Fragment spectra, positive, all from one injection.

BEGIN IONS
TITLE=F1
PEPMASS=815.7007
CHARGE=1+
184.0735 100 C5H15NO4P+
185.0763 4
END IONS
sphingomyelin; SM 42:1;O2; C47H95N2O6P; [M+H]+. Eluted at 602 s.

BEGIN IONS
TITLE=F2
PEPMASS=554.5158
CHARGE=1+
81.0714 6
93.0711 6
95.0853 6 C7H11+
107.0872 7
121.1008 9 C9H13+
135.1167 10 C10H15+
170.1546 6 C10H20NO+
247.2438 11
252.2652 6
254.2484 6 C16H32NO+
264.2696 31 C18H34N+
265.2726 8
272.2587 18 C16H34NO2+
282.2792 72 C18H36NO+
283.2817 10
296.2582 7 C18H34NO2+
300.2868 4
518.4921 12 C34H64NO2+
519.4973 5
536.5051 100 C34H66NO3+
537.5052 47
538.5164 7
551.6344 61
552.6395 16
END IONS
Likely formula C34H67NO4 ([M+H]+, ion C34H68NO4+). Likely class: Sphingolipids. Eluted at 606 s.

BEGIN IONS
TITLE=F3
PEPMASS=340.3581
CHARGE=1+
81.0701 5 C6H9+
83.0863 11 C6H11+
86.0606 4 C4H8NO+
88.0761 5 C4H10NO+
93.0707 4 C7H9+
95.0863 5 C7H11+
97.0633 5
97.0996 5
100.0766 9 C5H10NO+
102.0901 4
109.1009 4 C8H13+
111.0797 4 C7H11O+
114.0910 3 C6H12NO+
116.1077 4 C6H14NO+
121.0999 6
130.1229 4 C7H16NO+
135.1170 7 C10H15+
139.1107 5
163.1479 4 C12H19+
209.0774 4
338.3408 4
340.3586 100 C22H46NO+ precursor
END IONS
The ion is C22H46NO+. May be an in-source fragment. Eluted at 623 s.

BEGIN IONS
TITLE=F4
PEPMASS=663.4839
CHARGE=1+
145.0280 24 C9H5O2+
146.0306 5
177.0555 100 C10H9O3+
178.0594 15
284.8182 5
493.3513 5 C29H49O6+
495.2670 11
661.4678 23
END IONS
Likely formula C39H66O8 ([M+H]+, ion C39H67O8+). Likely class: Cinnamic acids and derivatives. Eluted at 624 s.
Structure candidates for C39H66O8 [M+H]+, most likely first: COc1cc(C=CC(=O)OCCCCCCCCCCCCCCCCCCCCCCCCCC(=O)OCC(O)CO)ccc1O, p=46% | none of these, p=54%

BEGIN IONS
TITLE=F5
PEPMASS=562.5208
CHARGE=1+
79.0544 4 C6H7+
81.0709 5 C6H9+
95.0855 8 C7H11+
109.1003 9
121.1009 10 C9H13+
127.1120 15 C8H15O+
135.1185 7
155.1433 6 C10H19O+
264.2698 32 C18H34N+
265.2731 4
282.2800 72 C18H36NO+
283.2829 17
284.2964 7
300.2896 14 C18H38NO2+
327.2544 16
328.2584 10
355.2852 26
356.2882 16
521.3805 18
522.3890 8
526.4984 11 C36H64NO+
544.5106 100 C36H66NO2+
545.5123 52
546.5164 8
562.5186 5 C36H68NO3+ precursor
END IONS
Lipid: Cer 18:1;O2/18:2 (C36H67NO3, [M+H]+). Eluted at 647 s.

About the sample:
Source given for the study: food metagenome
Mass spectrometer: maXis
Study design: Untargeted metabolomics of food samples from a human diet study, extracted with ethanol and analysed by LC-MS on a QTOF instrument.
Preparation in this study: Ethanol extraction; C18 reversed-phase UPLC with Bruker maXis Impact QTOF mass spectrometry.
Method: C18 RP-UPLC, Bruker maXis Impact QTOF
Extract: ethanol
Material: food
Study: ONR - Human Diet - QTOF
Repository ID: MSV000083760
